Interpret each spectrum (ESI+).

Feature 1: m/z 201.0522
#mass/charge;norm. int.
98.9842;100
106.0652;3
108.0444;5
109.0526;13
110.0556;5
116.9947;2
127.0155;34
Ion C5H14O6P+, likely [M+H]+ of C5H13O6P; structure open. RT 10.8 min.
Assigned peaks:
98.9842 H4O4P+
127.0155 C2H8O4P+
Candidates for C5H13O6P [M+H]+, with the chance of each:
2,3-dihydroxypropyl ethyl hydrogen phosphate, CCOP(=O)(O)OCC(O)CO, p=0.22
1,3-dihydroxypropan-2-yl ethyl hydrogen phosphate, CCOP(=O)(O)OC(CO)CO, p=0.19
something else, p=0.59

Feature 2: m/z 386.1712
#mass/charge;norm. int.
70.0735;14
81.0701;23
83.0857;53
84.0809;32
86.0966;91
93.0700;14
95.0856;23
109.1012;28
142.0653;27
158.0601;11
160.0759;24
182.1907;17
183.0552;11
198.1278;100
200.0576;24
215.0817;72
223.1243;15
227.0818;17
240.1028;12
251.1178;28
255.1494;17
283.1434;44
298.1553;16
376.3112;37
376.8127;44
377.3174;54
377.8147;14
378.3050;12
Ion formula C20H24N3O5+; adduct and structure open. This ion alone may not settle the call. RT 10.8 min.
Assigned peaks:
81.0701 C6H9+
83.0857 C6H11+
84.0809 C5H10N+
86.0966 C5H12N+
93.0700 C7H9+
95.0856 C7H11+
109.1012 C8H13+
142.0653 C10H8N+
158.0601 C10H8NO+
160.0759 C10H10NO+
183.0552 C11H7N2O+
198.1278 C14H16N+
200.0576 C11H8N2O2+•
215.0817 C12H11N2O2+
227.0818 C13H11N2O2+
240.1028 C15H14NO2+
251.1178 C16H15N2O+
255.1494 C16H19N2O+
283.1434 C17H19N2O2+
298.1553 C17H20N3O2+

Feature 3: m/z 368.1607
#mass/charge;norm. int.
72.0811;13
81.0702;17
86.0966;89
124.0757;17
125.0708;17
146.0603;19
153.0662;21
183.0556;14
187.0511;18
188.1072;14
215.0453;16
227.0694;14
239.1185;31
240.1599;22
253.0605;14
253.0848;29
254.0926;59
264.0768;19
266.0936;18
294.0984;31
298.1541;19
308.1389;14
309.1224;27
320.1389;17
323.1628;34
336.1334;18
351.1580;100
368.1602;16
Ion C20H22N3O4+, likely [M+H]+ of C20H21N3O4; structure open. RT 10.8 min.
Assigned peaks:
72.0811 C4H10N+
81.0702 C6H9+
86.0966 C5H12N+
124.0757 C7H10NO+
125.0708 C6H9N2O+
146.0603 C9H8NO+
153.0662 C7H9N2O2+
183.0556 C11H7N2O+
187.0511 C10H7N2O2+
188.1072 C12H14NO+
215.0453 C11H7N2O3+
239.1185 C15H15N2O+
253.0605 C14H9N2O3+
253.0848 C14H11N3O2+•
254.0926 C14H12N3O2+
264.0768 C15H10N3O2+
298.1541 C17H20N3O2+
308.1389 C18H18N3O2+
309.1224 C18H17N2O3+
320.1389 C19H18N3O2+
323.1628 C19H21N3O2+•
336.1334 C19H18N3O3+
351.1580 C20H21N3O3+•
368.1602 precursor

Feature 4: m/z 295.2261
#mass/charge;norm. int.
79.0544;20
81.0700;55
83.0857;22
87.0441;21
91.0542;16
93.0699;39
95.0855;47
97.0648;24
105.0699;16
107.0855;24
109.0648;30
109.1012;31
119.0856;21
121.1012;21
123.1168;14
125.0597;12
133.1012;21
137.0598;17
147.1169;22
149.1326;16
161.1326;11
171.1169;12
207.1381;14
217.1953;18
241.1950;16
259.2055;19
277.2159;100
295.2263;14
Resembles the [M+H]+ spectrum of FA 18:2;O (m/z 297.2424); the precursor differs by -H2. Ion C18H31O3+, neutral C18H30O3. The scaffold is a hypothesis. RT 10.9 min.
Assigned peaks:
79.0544 C6H7+
81.0700 C6H9+
83.0857 C6H11+
91.0542 C7H7+
93.0699 C7H9+
95.0855 C7H11+
97.0648 C6H9O+
105.0699 C8H9+
107.0855 C8H11+
109.0648 C7H9O+
109.1012 C8H13+
119.0856 C9H11+
121.1012 C9H13+
123.1168 C9H15+
133.1012 C10H13+
147.1169 C11H15+
149.1326 C11H17+
161.1326 C12H17+
207.1381 C13H19O2+
241.1950 C18H25+
259.2055 C18H27O+
277.2159 C18H29O2+
295.2263 precursor

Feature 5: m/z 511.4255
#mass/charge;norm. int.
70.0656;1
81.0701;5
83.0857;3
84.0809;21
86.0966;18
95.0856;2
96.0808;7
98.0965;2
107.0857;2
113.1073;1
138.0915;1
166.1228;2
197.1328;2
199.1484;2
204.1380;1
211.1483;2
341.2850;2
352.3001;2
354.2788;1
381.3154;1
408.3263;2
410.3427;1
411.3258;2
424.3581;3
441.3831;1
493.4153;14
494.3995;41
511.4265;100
Ion C33H55N2O2+, likely [M+H]+ of C33H54N2O2; structure open. RT 10.9 min.
Assigned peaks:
81.0701 C6H9+
83.0857 C6H11+
84.0809 C5H10N+
86.0966 C5H12N+
95.0856 C7H11+
96.0808 C6H10N+
98.0965 C6H12N+
107.0857 C8H11+
166.1228 C10H16NO+
199.1484 C15H19+
341.2850 C24H37O+
411.3258 C28H43O2+
424.3581 C29H46NO+
493.4153 C33H53N2O+
494.3995 C33H52NO2+
511.4265 precursor

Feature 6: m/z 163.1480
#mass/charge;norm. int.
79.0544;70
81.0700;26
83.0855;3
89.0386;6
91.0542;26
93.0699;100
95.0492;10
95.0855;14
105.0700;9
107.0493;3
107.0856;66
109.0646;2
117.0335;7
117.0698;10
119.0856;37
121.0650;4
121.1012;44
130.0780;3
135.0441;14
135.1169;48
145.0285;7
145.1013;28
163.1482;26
Ion formula C12H19+; adduct and structure open. RT 10.9 min.
Assigned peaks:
79.0544 C6H7+
81.0700 C6H9+
91.0542 C7H7+
93.0699 C7H9+
95.0855 C7H11+
105.0700 C8H9+
107.0856 C8H11+
119.0856 C9H11+
121.1012 C9H13+
135.1169 C10H15+
163.1482 precursor

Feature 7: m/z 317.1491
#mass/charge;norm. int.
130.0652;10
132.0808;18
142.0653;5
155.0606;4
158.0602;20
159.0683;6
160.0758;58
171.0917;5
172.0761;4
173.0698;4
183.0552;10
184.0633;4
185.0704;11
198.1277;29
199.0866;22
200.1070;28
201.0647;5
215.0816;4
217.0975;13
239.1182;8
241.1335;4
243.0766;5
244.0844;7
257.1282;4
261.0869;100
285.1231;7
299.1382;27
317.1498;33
Ion C17H21N2O4+, likely [M+H]+ of C17H20N2O4; structure open. RT 11.0 min.
Assigned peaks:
130.0652 C9H8N+
132.0808 C9H10N+
142.0653 C10H8N+
158.0602 C10H8NO+
160.0758 C10H10NO+
171.0917 C11H11N2+
172.0761 C11H10NO+
183.0552 C11H7N2O+
185.0704 C11H9N2O+
198.1277 C14H16N+
199.0866 C12H11N2O+
200.1070 C13H14NO+
217.0975 C12H13N2O2+
239.1182 C15H15N2O+
241.1335 C15H17N2O+
243.0766 C13H11N2O3+
257.1282 C15H17N2O2+
261.0869 C13H13N2O4+
285.1231 C16H17N2O3+
299.1382 C17H19N2O3+
317.1498 precursor

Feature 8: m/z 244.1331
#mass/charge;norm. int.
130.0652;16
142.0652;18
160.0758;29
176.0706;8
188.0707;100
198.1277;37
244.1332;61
Ion C15H18NO2+, likely [M+H]+ of C15H17NO2; structure open. Class: Indoles and derivatives. RT 11.0 min.
Assigned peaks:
130.0652 C9H8N+
142.0652 C10H8N+
160.0758 C10H10NO+
176.0706 C10H10NO2+
188.0707 C11H10NO2+
198.1277 C14H16N+
244.1332 precursor

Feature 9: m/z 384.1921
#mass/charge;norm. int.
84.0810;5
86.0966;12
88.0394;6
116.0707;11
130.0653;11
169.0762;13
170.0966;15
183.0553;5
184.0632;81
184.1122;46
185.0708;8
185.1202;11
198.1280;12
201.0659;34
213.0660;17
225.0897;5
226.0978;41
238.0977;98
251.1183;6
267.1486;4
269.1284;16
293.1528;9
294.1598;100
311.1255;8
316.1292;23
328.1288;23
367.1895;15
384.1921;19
Ion formula probably C21H26N3O4+. RT 11.1 min.
Assigned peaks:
84.0810 C5H10N+
86.0966 C5H12N+
88.0394 C3H6NO2+
116.0707 C5H10NO2+
130.0653 C9H8N+
169.0762 C11H9N2+
170.0966 C12H12N+
183.0553 C11H7N2O+
184.0632 C11H8N2O+•
184.1122 C13H14N+
185.0708 C11H9N2O+
185.1202 C13H15N+•
198.1280 C14H16N+
201.0659 C11H9N2O2+
213.0660 C12H9N2O2+
226.0978 C13H12N3O+
238.0977 C14H12N3O+
251.1183 C16H15N2O+
267.1486 C17H19N2O+
269.1284 C16H17N2O2+
293.1528 C20H21O2+
294.1598 C18H20N3O+
316.1292 C16H18N3O4+
328.1288 C17H18N3O4+
367.1895 C21H25N3O3+•
384.1921 precursor

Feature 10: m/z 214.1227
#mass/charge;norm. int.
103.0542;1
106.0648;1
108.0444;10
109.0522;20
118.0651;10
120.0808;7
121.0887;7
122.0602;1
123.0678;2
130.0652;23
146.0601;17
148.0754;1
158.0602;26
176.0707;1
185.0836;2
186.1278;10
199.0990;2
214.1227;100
Ion formula C14H16NO+; adduct and structure open. RT 11.1 min.
Assigned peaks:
106.0648 C7H8N+
108.0444 C6H6NO+
109.0522 C6H7NO+•
118.0651 C8H8N+
120.0808 C8H10N+
121.0887 C8H11N+•
130.0652 C9H8N+
146.0601 C9H8NO+
158.0602 C10H8NO+
186.1278 C13H16N+
214.1227 precursor
Candidates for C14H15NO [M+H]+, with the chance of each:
4-(2-ethylanilino)phenol, CCc1ccccc1Nc1ccc(O)cc1, p=0.07
4-(4-ethylanilino)phenol, CCc1ccc(Nc2ccc(O)cc2)cc1, p=0.03
something else, p=0.90

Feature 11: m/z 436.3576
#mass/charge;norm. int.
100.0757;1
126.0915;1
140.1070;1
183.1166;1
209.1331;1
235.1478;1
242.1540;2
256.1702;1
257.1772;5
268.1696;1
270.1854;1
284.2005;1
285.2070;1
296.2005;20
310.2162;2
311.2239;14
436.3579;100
Ion formula probably C30H46NO+. RT 11.2 min.
Assigned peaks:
100.0757 C5H10NO+
140.1070 C8H14NO+
209.1331 C16H17+
235.1478 C18H19+
242.1540 C16H20NO+
256.1702 C17H22NO+
257.1772 C17H23NO+•
284.2005 C19H26NO+
296.2005 C20H26NO+
310.2162 C21H28NO+
311.2239 C21H29NO+•
436.3579 precursor
Candidates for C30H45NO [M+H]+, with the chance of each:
C=C(CCC(C)C1CCN=C2C3=C(CCC21C)C1(C)C=CC(=O)C(C)(C)C1CC3)C(C)C (in silico), p=0.10
something else, p=0.90

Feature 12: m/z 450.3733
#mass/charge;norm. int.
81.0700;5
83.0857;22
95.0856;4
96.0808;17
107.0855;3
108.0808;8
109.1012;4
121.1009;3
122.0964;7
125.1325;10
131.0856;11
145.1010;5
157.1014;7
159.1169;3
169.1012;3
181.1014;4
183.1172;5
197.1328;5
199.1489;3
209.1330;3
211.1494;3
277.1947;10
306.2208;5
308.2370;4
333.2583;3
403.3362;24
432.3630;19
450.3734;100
Ion formula probably C31H48NO+. RT 11.3 min.
Assigned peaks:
81.0700 C6H9+
83.0857 C6H11+
95.0856 C7H11+
96.0808 C6H10N+
107.0855 C8H11+
108.0808 C7H10N+
109.1012 C8H13+
121.1009 C9H13+
122.0964 C8H12N+
125.1325 C9H17+
131.0856 C10H11+
145.1010 C11H13+
157.1014 C12H13+
159.1169 C12H15+
169.1012 C13H13+
181.1014 C14H13+
183.1172 C14H15+
197.1328 C15H17+
199.1489 C15H19+
209.1330 C16H17+
277.1947 C21H25+
306.2208 C22H28N+
308.2370 C22H30N+
333.2583 C25H33+
403.3362 C30H43+
432.3630 C31H46N+
450.3734 precursor

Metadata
Organism or sample type: Ampelomyces
Instrument: Q Exactive
Run details: time: 24 h; extract: methanol-water (1:1); method: Scherzo column, positive ESI, Q Exactive; material: fungal Mycelia
Title: Tomato Endophyte Positive Mode
Repository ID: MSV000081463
